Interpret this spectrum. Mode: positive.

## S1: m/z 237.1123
large: m/z 209.1175 [C12H17O3+ loss of CO]
medium: m/z 237.1124 [C13H17O4+ (precursor)] / 213.9231 / 191.1068 [C12H15O2+ loss of CH2O2] / 183.9123 / 181.0500 [C9H9O4+ loss of C4H8] / 178.1233 / 161.1324 / 153.0548 [C8H9O3+ loss of C5H8O] / 137.0967 [C9H13O+] / 121.1013 [C9H13+] / 111.0443 [C6H7O2+] / 83.0493 [C5H7O+] / 57.0705 [C4H9+] / 55.9349
small: m/z 219.1751 / 213.9416 / 210.1225 / 201.9225 / 195.1021 [C11H15O3+ loss of C2H2O] / 181.1229 [C11H17O2+ loss of C2O2] / 179.1438 / 178.0994 / 177.1635 / 163.1124 / 151.1118 / 145.1017 / 135.0440 / 123.1167 / 111.0802 / 109.1013 / 107.9859 / 107.0489 / 95.0854 [C7H11+] / 93.0694 / 71.0494
Result: The ion is C13H17O4+. Retention 5.2 min.

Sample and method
Species: Mus musculus
Acquired on: Q Exactive
Preparation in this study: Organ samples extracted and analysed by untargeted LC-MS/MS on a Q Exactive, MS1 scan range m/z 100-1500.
Sex: female
Material: heart
Dataset: ABX 3D Mouse Plates 22-28
Keywords: 3DMouse
Accession: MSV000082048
